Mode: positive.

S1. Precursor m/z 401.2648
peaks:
  - [210.1490, 1.00, "C12H20NO2+"]
  - [242.1752, 0.36, "C13H24NO3+"]
  - [369.2390, 0.32, "C19H33N2O5+"]
  - [100.1121, 0.27, "C6H14N+"]
  - [182.1541, 0.24, "C11H20NO+"]
  - [337.2121, 0.23, "C18H29N2O4+"]
  - [259.2014, 0.13, "C13H27N2O3+"]
  - [111.0441, 0.13, "C6H7O2+"]
  - [228.1598, 0.12, "C12H22NO3+"]
  - [128.0706, 0.09, "C6H10NO2+"]
  - [114.0915, 0.09, "C6H12NO+"]
  - [227.1754, 0.07, "C12H23N2O2+"]
  - [369.1422, 0.06]
  - [366.1639, 0.06]
-> C20H37N2O6+; most likely C20H36N2O6 as [M+H]+. No structure assigned. Class: Fatty Acyls. Retention 6.3 min.
Candidates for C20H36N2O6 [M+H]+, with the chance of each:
- COC(=O)CCCCC(=O)NCCCCCCNC(=O)CCCCC(=O)OC, p=24%
- O=C(O)CCCCCC(=O)NCCCCCCNC(=O)CCCCCC(=O)O, p=3%
- something else, p=73%

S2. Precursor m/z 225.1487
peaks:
  - [165.1275, 1.00, "C11H17O+"]
  - [165.0912, 0.15, "C10H13O2+"]
  - [151.1118, 0.14, "C10H15O+"]
  - [193.0859, 0.13]
  - [109.0648, 0.10, "C7H9O+"]
  - [95.0492, 0.09, "C6H7O+"]
  - [225.1471, 0.09, "C13H21O3+ (precursor)"]
  - [105.0699, 0.07, "C8H9+"]
  - [147.0803, 0.07, "C10H11O+"]
  - [119.0855, 0.07, "C9H11+"]
  - [81.0336, 0.06, "C5H5O+"]
  - [133.1011, 0.06, "C10H13+"]
  - [147.1169, 0.06, "C11H15+"]
  - [207.1381, 0.05, "C13H19O2+"]
-> The ion is C13H21O3+. Retention 6.4 min.

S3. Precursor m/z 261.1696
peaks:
  - [165.1276, 1.00, "C11H17O+"]
  - [115.0754, 0.60, "C6H11O2+"]
  - [229.0981, 0.35]
  - [117.0547, 0.34, "C5H9O3+"]
  - [225.1489, 0.18, "C13H21O3+"]
  - [201.1049, 0.16]
  - [95.0856, 0.14, "C7H11+"]
  - [111.0805, 0.13, "C7H11O+"]
  - [133.1013, 0.13, "C10H13+"]
  - [147.0554, 0.13]
  - [151.1120, 0.10, "C10H15O+"]
  - [81.0336, 0.10, "C5H5O+"]
  - [81.0701, 0.09, "C6H9+"]
  - [147.1170, 0.08, "C11H15+"]
-> C13H25O5+; most likely C13H24O5 as [M+H]+. No structure assigned. Retention 6.4 min.

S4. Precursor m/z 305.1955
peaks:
  - [251.1641, 1.00, "C15H23O3+"]
  - [191.1430, 0.83, "C13H19O+"]
  - [219.1382, 0.34, "C14H19O2+"]
  - [177.1274, 0.24, "C12H17O+"]
  - [159.0654, 0.19, "C7H11O4+"]
  - [141.0546, 0.19, "C7H9O3+"]
  - [121.0228, 0.18]
  - [81.0336, 0.17, "C5H5O+"]
  - [167.0704, 0.16, "C9H11O3+"]
  - [237.1485, 0.16, "C14H21O3+"]
  - [151.1118, 0.14, "C10H15O+"]
  - [127.0390, 0.14, "C6H7O3+"]
  - [107.0492, 0.13, "C7H7O+"]
  - [109.1012, 0.10, "C8H13+"]
-> C15H29O6+; most likely C15H28O6 as [M+H]+. No structure assigned. Retention 6.4 min.

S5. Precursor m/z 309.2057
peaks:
  - [309.2057, 1.00, "C18H29O4+ (precursor)"]
  - [193.1223, 0.16, "C12H17O2+"]
  - [175.1117, 0.11, "C12H15O+"]
  - [151.0755, 0.06, "C9H11O2+"]
  - [231.1017, 0.05]
  - [291.1584, 0.05]
  - [273.1484, 0.05]
  - [245.1534, 0.05, "C16H21O2+"]
  - [291.1950, 0.05, "C18H27O3+"]
  - [145.1012, 0.05, "C11H13+"]
  - [189.0908, 0.04]
  - [157.1012, 0.04, "C12H13+"]
  - [203.1066, 0.04]
  - [217.0862, 0.04]
-> The ion is C18H29O4+. Retention 6.4 min.

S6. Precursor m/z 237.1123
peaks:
  - [177.0911, 1.00, "C11H13O2+"]
  - [237.1116, 0.21, "C13H17O4+ (precursor)"]
  - [149.0961, 0.14, "C10H13O+"]
  - [163.0754, 0.13, "C10H11O2+"]
  - [205.0860, 0.09, "C12H13O3+"]
  - [117.0699, 0.08, "C9H9+"]
  - [135.0805, 0.07, "C9H11O+"]
  - [219.1380, 0.05]
  - [119.0856, 0.04]
  - [159.0804, 0.03]
  - [107.0856, 0.03]
  - [131.0856, 0.03]
  - [121.0650, 0.03]
  - [145.0649, 0.03]
-> The ion is C13H17O4+. Retention 6.5 min.

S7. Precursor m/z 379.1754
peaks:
  - [379.1745, 1.00, "C20H27O7+ (precursor)"]
  - [301.1435, 0.63, "C18H21O4+"]
  - [361.1650, 0.62, "C20H25O6+"]
  - [315.1282, 0.61]
  - [255.1381, 0.51, "C17H19O2+"]
  - [347.1574, 0.45]
  - [287.1339, 0.44]
  - [157.1014, 0.39, "C12H13+"]
  - [241.1206, 0.39]
  - [343.1542, 0.38, "C20H23O5+"]
  - [283.1334, 0.37, "C18H19O3+"]
  - [283.1056, 0.36]
  - [319.1543, 0.35, "C18H23O5+"]
  - [333.1699, 0.33, "C19H25O5+"]
-> C20H27O7+; most likely C20H26O7 as [M+H]+. No structure assigned. Retention 6.5 min.

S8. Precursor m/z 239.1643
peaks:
  - [239.1635, 1.00, "C14H23O3+ (precursor)"]
  - [221.1537, 0.93, "C14H21O2+"]
  - [193.1588, 0.63, "C13H21O+"]
  - [207.1015, 0.41]
  - [119.0855, 0.35, "C9H11+"]
  - [179.1067, 0.34, "C11H15O2+"]
  - [177.1275, 0.30, "C12H17O+"]
  - [147.0804, 0.28]
  - [161.0963, 0.26, "C11H13O+"]
  - [133.1012, 0.25, "C10H13+"]
  - [137.0961, 0.24, "C9H13O+"]
  - [105.0699, 0.22, "C8H9+"]
  - [123.0806, 0.21, "C8H11O+"]
  - [95.0856, 0.20, "C7H11+"]
-> The ion is C14H23O3+. Retention 6.5 min.

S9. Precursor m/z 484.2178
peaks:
  - [449.1813, 1.00, "C23H29O9+"]
  - [389.1598, 0.70, "C21H25O7+"]
  - [417.1501, 0.70]
  - [435.1659, 0.62, "C22H27O9+"]
  - [371.1463, 0.56]
  - [399.1398, 0.48]
  - [431.1632, 0.46]
  - [403.1772, 0.46]
  - [467.1932, 0.45]
  - [311.1275, 0.44]
  - [343.1539, 0.42, "C20H23O5+"]
  - [447.3474, 0.38]
  - [329.1387, 0.38]
  - [357.1341, 0.37, "C20H21O6+"]
-> C23H34NO10+; most likely C23H30O10 as [M+NH4]+. No structure assigned. Retention 6.5 min.

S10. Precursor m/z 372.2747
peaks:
  - [85.0286, 1.00, "C4H5O2+"]
  - [372.2759, 0.92, "C20H38NO5+ (precursor)"]
  - [295.1900, 0.70, "C17H27O4+"]
  - [95.0856, 0.22, "C7H11+"]
  - [193.1589, 0.20, "C13H21O+"]
  - [109.1013, 0.18, "C8H13+"]
  - [81.0701, 0.13, "C6H9+"]
  - [165.1639, 0.12, "C12H21+"]
  - [99.0441, 0.10, "C5H7O2+"]
  - [313.2010, 0.07, "C17H29O5+"]
  - [337.1649, 0.07]
  - [323.1495, 0.06]
  - [175.1484, 0.06, "C13H19+"]
  - [305.1386, 0.05]
-> acylcarnitine; CAR 13:1;O; C20H37NO5; [M+H]+. Retention 6.6 min.

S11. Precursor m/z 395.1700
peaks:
  - [395.1694, 1.00, "C20H27O8+ (precursor)"]
  - [317.1385, 0.53, "C18H21O5+"]
  - [299.1279, 0.48, "C18H19O4+"]
  - [271.1331, 0.42, "C17H19O3+"]
  - [377.1569, 0.40]
  - [257.1172, 0.39, "C16H17O3+"]
  - [229.1224, 0.37, "C15H17O2+"]
  - [331.1541, 0.36, "C19H23O5+"]
  - [345.1336, 0.31, "C19H21O6+"]
  - [243.1383, 0.30, "C16H19O2+"]
  - [243.1016, 0.30, "C15H15O3+"]
  - [363.1468, 0.29]
  - [171.1169, 0.29, "C13H15+"]
  - [215.1070, 0.29, "C14H15O2+"]
-> The ion is C20H27O8+. Retention 6.6 min.

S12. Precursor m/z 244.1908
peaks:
  - [226.1801, 1.00, "C13H24NO2+"]
  - [184.1699, 0.81, "C11H22NO+"]
  - [149.1324, 0.60, "C11H17+"]
  - [167.1432, 0.58, "C11H19O+"]
  - [85.0650, 0.56, "C5H9O+"]
  - [166.1590, 0.55, "C11H20N+"]
  - [113.0597, 0.47, "C6H9O2+"]
  - [93.0698, 0.29, "C7H9+"]
  - [227.1278, 0.28]
  - [107.0856, 0.28, "C8H11+"]
  - [181.1224, 0.28, "C11H17O2+"]
  - [209.1180, 0.27]
  - [125.0962, 0.26, "C8H13O+"]
  - [113.0960, 0.25, "C7H13O+"]
-> C13H26NO3+; most likely C13H25NO3 as [M+H]+. No structure assigned. Retention 6.6 min.

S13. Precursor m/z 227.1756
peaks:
  - [86.0602, 1.00, "C4H8NO+"]
  - [129.0659, 0.70, "C5H9N2O2+"]
  - [166.1592, 0.57, "C11H20N+"]
  - [227.1773, 0.39, "C12H23N2O2+ (precursor)"]
  - [184.1697, 0.25, "C11H22NO+"]
  - [100.1121, 0.07, "C6H14N+"]
  - [209.1655, 0.05, "C12H21N2O+"]
  - [107.0855, 0.04, "C8H11+"]
  - [93.0699, 0.04, "C7H9+"]
  - [82.0653, 0.04, "C5H8N+"]
  - [121.1013, 0.04]
  - [81.0701, 0.04]
  - [95.0856, 0.03]
  - [167.1067, 0.03]
-> The ion is C12H23N2O2+. Retention 6.6 min.

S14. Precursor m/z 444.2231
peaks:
  - [117.0547, 1.00, "C5H9O3+"]
  - [377.1598, 1.00, "C20H25O7+"]
  - [331.1537, 0.92, "C19H23O5+"]
  - [409.1953, 0.90]
  - [391.1771, 0.87]
  - [349.1649, 0.85, "C19H25O6+"]
  - [395.1786, 0.82]
  - [377.1219, 0.75]
  - [409.1471, 0.75]
  - [363.1425, 0.74]
  - [359.1488, 0.69, "C20H23O6+"]
  - [335.1491, 0.68, "C18H23O6+"]
  - [299.1275, 0.67, "C18H19O4+"]
  - [271.1324, 0.67]
-> C21H34NO9+; most likely C21H30O9 as [M+NH4]+. No structure assigned. Retention 6.6 min.

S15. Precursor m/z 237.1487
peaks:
  - [237.1482, 1.00, "C14H21O3+ (precursor)"]
  - [159.1169, 0.25, "C12H15+"]
  - [181.0862, 0.13, "C10H13O3+"]
  - [219.1382, 0.10, "C14H19O2+"]
  - [133.1012, 0.10, "C10H13+"]
  - [163.0755, 0.10, "C10H11O2+"]
  - [177.1271, 0.08, "C12H17O+"]
  - [121.0649, 0.06, "C8H9O+"]
  - [177.0912, 0.06, "C11H13O2+"]
  - [119.0856, 0.06, "C9H11+"]
  - [135.0806, 0.06, "C9H11O+"]
  - [131.0855, 0.06, "C10H11+"]
  - [147.1169, 0.05, "C11H15+"]
  - [109.0648, 0.05, "C7H9O+"]
-> C14H21O3+; most likely C14H20O3 as [M+H]+. No structure assigned. Retention 6.6 min.

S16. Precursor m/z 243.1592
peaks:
  - [165.1276, 1.00, "C11H17O+"]
  - [81.0337, 0.21, "C5H5O+"]
  - [225.1486, 0.14, "C13H21O3+"]
  - [151.1119, 0.12, "C10H15O+"]
  - [133.1013, 0.11, "C10H13+"]
  - [141.0547, 0.11, "C7H9O3+"]
  - [141.1275, 0.09, "C9H17O+"]
  - [147.1170, 0.08, "C11H15+"]
  - [169.1225, 0.06, "C10H17O2+"]
  - [81.0701, 0.06, "C6H9+"]
  - [95.0492, 0.05, "C6H7O+"]
  - [105.0700, 0.05, "C8H9+"]
  - [95.0856, 0.05, "C7H11+"]
  - [109.1013, 0.04, "C8H13+"]
-> C13H23O4+; most likely C13H22O4 as [M+H]+. No structure assigned. Retention 6.6 min.

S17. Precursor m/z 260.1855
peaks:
  - [86.0965, 1.00, "C5H12N+"]
  - [200.1646, 0.43, "C11H22NO2+"]
  - [146.1176, 0.40, "C7H16NO2+"]
  - [182.1540, 0.17, "C11H20NO+"]
  - [242.1747, 0.05, "C13H24NO3+"]
  - [144.1019, 0.05, "C7H14NO2+"]
  - [260.1855, 0.05, "C13H26NO4+ (precursor)"]
  - [228.1595, 0.03]
  - [88.0393, 0.03]
  - [97.0648, 0.02]
  - [210.1490, 0.02]
-> The ion is C13H26NO4+. Class: Carboxylic acids and derivatives. Retention 6.7 min.

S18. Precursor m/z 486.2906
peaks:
  - [117.0547, 1.00, "C5H9O3+"]
  - [141.0911, 0.45, "C8H13O2+"]
  - [115.0754, 0.37, "C6H11O2+"]
  - [419.1757, 0.17]
  - [451.2053, 0.17]
  - [161.0810, 0.14, "C7H13O4+"]
  - [127.0755, 0.13, "C7H11O2+"]
  - [391.1812, 0.13]
  - [373.1668, 0.13]
  - [447.3462, 0.12]
  - [433.1865, 0.12]
  - [313.1432, 0.11]
  - [437.1804, 0.11]
  - [359.1489, 0.11]
-> C21H44NO11+; most likely C21H40O11 as [M+NH4]+. No structure assigned. Class: Carboxylic acids and derivatives. Retention 6.7 min.

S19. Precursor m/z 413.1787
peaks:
  - [413.1786, 1.00, "C18H30NaO9+ (precursor)"]
  - [227.0892, 0.31, "C9H16NaO5+"]
  - [267.1201, 0.14, "C12H20NaO5+"]
  - [187.0966, 0.09, "C9H15O4+"]
  - [111.0440, 0.07, "C6H7O2+"]
  - [245.1382, 0.05, "C12H21O5+"]
  - [209.0787, 0.04, "C9H14NaO4+"]
  - [212.0918, 0.04]
  - [129.0547, 0.04, "C6H9O3+"]
  - [101.0597, 0.03, "C5H9O2+"]
  - [169.0475, 0.03, "C6H10NaO4+"]
  - [378.1628, 0.02]
  - [83.0492, 0.02, "C5H7O+"]
  - [191.0685, 0.01, "C9H12NaO3+"]
-> C18H30NaO9+; most likely C18H30O9 as [M+Na]+. No structure assigned. Retention 6.7 min.

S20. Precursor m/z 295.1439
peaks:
  - [160.0759, 1.00, "C10H10NO+"]
  - [177.1025, 0.65, "C10H13N2O+"]
  - [159.0919, 0.54, "C10H11N2+"]
  - [295.1481, 0.25]
  - [263.1641, 0.23]
  - [91.0543, 0.23, "C7H7+"]
  - [277.1385, 0.12]
  - [217.1227, 0.07, "C14H17O2+"]
  - [161.0962, 0.07]
  - [119.0854, 0.06, "C9H11+"]
  - [189.0909, 0.05, "C12H13O2+"]
  - [148.1124, 0.05, "C10H14N+"]
  - [133.1011, 0.05, "C10H13+"]
  - [115.0391, 0.05]
-> C18H19N2O2+; most likely C18H18N2O2 as [M+H]+. No structure assigned. Retention 6.7 min.
Candidates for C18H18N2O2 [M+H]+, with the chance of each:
- O=C(Cc1ccccc1)NCCc1c[nH]c2ccc(O)cc12 (in silico), p=6%
- N-[2-(2-oxo-1,3-dihydroindol-3-yl)ethyl]-2-phenylacetamide, O=C(Cc1ccccc1)NCCC1C(=O)Nc2ccccc21, p=4%
- something else, p=90%

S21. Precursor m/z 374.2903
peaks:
  - [85.0286, 1.00, "C4H5O2+"]
  - [374.2906, 0.84, "C20H40NO5+ (precursor)"]
  - [297.2057, 0.19, "C17H29O4+"]
  - [195.1745, 0.09, "C13H23O+"]
  - [177.1639, 0.08, "C13H21+"]
  - [99.0441, 0.05, "C5H7O2+"]
  - [97.1012, 0.04, "C7H13+"]
  - [144.1020, 0.04]
  - [81.0701, 0.03]
  - [121.1012, 0.03]
  - [95.0856, 0.03]
  - [83.0857, 0.02]
-> [M+H]+ of CAR 13:0;O, C20H39NO5 (rule-based lipid annotation). Only the carbons, unsaturation and extra oxygens of the chain are known. Retention 6.7 min.

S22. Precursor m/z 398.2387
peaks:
  - [117.0547, 1.00, "C5H9O3+"]
  - [115.0754, 0.29, "C6H11O2+"]
  - [143.1068, 0.14, "C8H15O2+"]
  - [161.0811, 0.13, "C7H13O4+"]
  - [133.0860, 0.10, "C6H13O3+"]
  - [89.0598, 0.09, "C4H9O2+"]
  - [363.1823, 0.05]
  - [363.1443, 0.05]
  - [155.1066, 0.04, "C9H15O2+"]
  - [83.0857, 0.04]
  - [381.1547, 0.04]
  - [238.0971, 0.04]
  - [349.1288, 0.03]
  - [249.1331, 0.03]
-> C17H36NO9+; most likely C17H32O9 as [M+NH4]+. No structure assigned. Class: Carboxylic acids and derivatives. Retention 6.7 min.
Candidates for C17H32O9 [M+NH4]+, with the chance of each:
- C=COCCOCCOCCOCCOCCOCCOCC(=O)OC, p=44%
- C=COCCOCCOCCOCCOCCOCCOCCC(=O)O, p=5%
- CCCC(=O)OCCOCCOCCOCCOCCOCC(=O)OC, p=3%
- something else, p=48%

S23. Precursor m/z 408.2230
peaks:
  - [187.0966, 1.00, "C9H15O4+"]
  - [111.0441, 0.25, "C6H7O2+"]
  - [373.1902, 0.23]
  - [245.1382, 0.23, "C12H21O5+"]
  - [129.0546, 0.14, "C6H9O3+"]
  - [101.0597, 0.11, "C5H9O2+"]
  - [391.1764, 0.09]
  - [169.0865, 0.07, "C9H13O3+"]
  - [83.0493, 0.05, "C5H7O+"]
  - [147.0653, 0.05, "C6H11O4+"]
  - [327.1609, 0.05]
  - [345.1695, 0.04]
  - [376.1220, 0.03]
  - [85.0286, 0.03]
-> C18H34NO9+; most likely C18H30O9 as [M+NH4]+. No structure assigned. Class: Carboxylic acids and derivatives. Retention 6.7 min.
Candidates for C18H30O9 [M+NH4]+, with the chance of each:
- CC(COC(=O)CCCCC(=O)O)OCC(C)OC(=O)CCCCC(=O)O, p=19%
- CC(COCC(C)OC(=O)CCCCC(=O)O)OC(=O)CCCCC(=O)O (in silico), p=8%
- something else, p=73%

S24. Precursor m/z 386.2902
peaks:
  - [386.2906, 1.00, "C21H40NO5+ (precursor)"]
  - [85.0285, 0.54, "C4H5O2+"]
  - [95.0855, 0.32, "C7H11+"]
  - [165.1638, 0.20, "C12H21+"]
  - [109.1012, 0.18, "C8H13+"]
  - [207.1744, 0.15, "C14H23O+"]
  - [189.1638, 0.10, "C14H21+"]
  - [81.0701, 0.08, "C6H9+"]
  - [123.1168, 0.06, "C9H15+"]
  - [309.2053, 0.05]
  - [144.1020, 0.04, "C7H14NO2+"]
  - [83.0857, 0.04, "C6H11+"]
  - [163.1481, 0.04, "C12H19+"]
  - [133.1011, 0.03, "C10H13+"]
-> acylcarnitine; CAR 14:1;O; C21H39NO5; [M+H]+. Retention 6.7 min.

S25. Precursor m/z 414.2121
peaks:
  - [379.1763, 1.00, "C20H27O7+"]
  - [365.1599, 0.62, "C19H25O7+"]
  - [361.1645, 0.59, "C20H25O6+"]
  - [319.1537, 0.59, "C18H23O5+"]
  - [347.1489, 0.56, "C19H23O6+"]
  - [301.1428, 0.55, "C18H21O4+"]
  - [397.1908, 0.48]
  - [333.1693, 0.37, "C19H25O5+"]
  - [329.1383, 0.37, "C19H21O5+"]
  - [273.1481, 0.36, "C17H21O3+"]
  - [365.1221, 0.35]
  - [287.1274, 0.32, "C17H19O4+"]
  - [259.1327, 0.32]
  - [99.0440, 0.31, "C5H7O2+"]
-> C20H32NO8+; most likely C20H28O8 as [M+NH4]+. No structure assigned. Retention 6.8 min.

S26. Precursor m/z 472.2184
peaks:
  - [117.0547, 1.00, "C5H9O3+"]
  - [423.1652, 0.53, "C21H27O9+"]
  - [405.1528, 0.48]
  - [437.1784, 0.43]
  - [359.1483, 0.33, "C20H23O6+"]
  - [377.1601, 0.31, "C20H25O7+"]
  - [81.0700, 0.30, "C6H9+"]
  - [327.1221, 0.30, "C19H19O5+"]
  - [299.1274, 0.28]
  - [387.1411, 0.27]
  - [363.1433, 0.25, "C19H23O7+"]
  - [143.1067, 0.25, "C8H15O2+"]
  - [99.0804, 0.24, "C6H11O+"]
  - [317.1382, 0.24]
-> C22H34NO10+; most likely C22H30O10 as [M+NH4]+. No structure assigned. Retention 6.8 min.

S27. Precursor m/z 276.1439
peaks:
  - [155.0703, 1.00, "C8H11O3+"]
  - [259.1175, 0.46, "C12H19O6+"]
  - [87.0441, 0.25, "C4H7O2+"]
  - [173.0809, 0.21, "C8H13O4+"]
  - [276.1440, 0.14, "C12H22NO6+ (precursor)"]
  - [241.1071, 0.11, "C12H17O5+"]
-> The ion is C12H22NO6+. Retention 6.9 min.

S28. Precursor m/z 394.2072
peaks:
  - [87.0442, 1.00, "C4H7O2+"]
  - [101.0597, 0.98, "C5H9O2+"]
  - [83.0493, 0.94, "C5H7O+"]
  - [155.0703, 0.67, "C8H11O3+"]
  - [169.0860, 0.44, "C9H13O3+"]
  - [187.0966, 0.35, "C9H15O4+"]
  - [173.0809, 0.34, "C8H13O4+"]
  - [105.0546, 0.25, "C4H9O3+"]
  - [205.1071, 0.22, "C9H17O5+"]
  - [273.1329, 0.18, "C13H21O6+"]
  - [191.0913, 0.16, "C8H15O5+"]
  - [376.1570, 0.15]
  - [291.1437, 0.10, "C13H23O7+"]
  - [259.1170, 0.07, "C12H19O6+"]
-> C17H32NO9+; most likely C17H28O9 as [M+NH4]+. No structure assigned. Class: Carboxylic acids and derivatives. Retention 6.9 min.
Candidates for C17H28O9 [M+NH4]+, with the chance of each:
- CCC(O)CC(=O)OC(C)CC(=O)OC(C)CC(=O)OC(C)CC(=O)O (in silico), p=9%
- COC(=O)CC(C)OC(=O)CC(C)OC(=O)CC(C)OC(=O)CC(C)O (in silico), p=3%
- something else, p=88%

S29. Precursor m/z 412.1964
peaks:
  - [314.1746, 1.00, "C19H24NO3+"]
  - [332.1856, 0.26, "C19H26NO4+"]
  - [377.1589, 0.21, "C20H25O7+"]
  - [395.1693, 0.16, "C20H27O8+"]
  - [363.1440, 0.15, "C19H23O7+"]
  - [317.1384, 0.14, "C18H21O5+"]
  - [190.0497, 0.12, "C10H8NO3+"]
  - [137.0233, 0.12, "C7H5O3+"]
  - [331.1536, 0.11, "C19H23O5+"]
  - [345.1328, 0.11, "C19H21O6+"]
  - [349.1646, 0.10, "C19H25O6+"]
  - [299.1272, 0.09, "C18H19O4+"]
  - [377.1974, 0.09]
  - [359.1482, 0.08, "C20H23O6+"]
-> The ion is C20H30NO8+. Retention 6.9 min.

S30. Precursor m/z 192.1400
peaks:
  - [105.0699, 1.00, "C8H9+"]
  - [118.0579, 0.73]
  - [122.0963, 0.63, "C8H12N+"]
  - [117.0546, 0.58]
  - [103.0390, 0.16]
  - [192.1383, 0.15, "C12H18NO+ (precursor)"]
  - [104.0423, 0.13]
  - [136.0684, 0.02]
  - [135.0652, 0.02]
-> C12H18NO+; most likely C12H17NO as [M+H]+. No structure assigned. Retention 6.9 min.
Candidates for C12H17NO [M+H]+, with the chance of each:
- C4 0 N-Acyl 2-phenylethylamine, CCCC(=O)NCCc1ccccc1, p=19%
- N-Phenethylisobutyramide, CC(C)C(=O)NCCc1ccccc1, p=11%
- something else, p=70%

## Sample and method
Source given for the study: environmental samples
Mass spectrometer: Q Exactive
Material: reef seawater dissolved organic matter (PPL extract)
Extract: solid-phase extraction (PPL)
Setting: coral reef, Moorea
Study: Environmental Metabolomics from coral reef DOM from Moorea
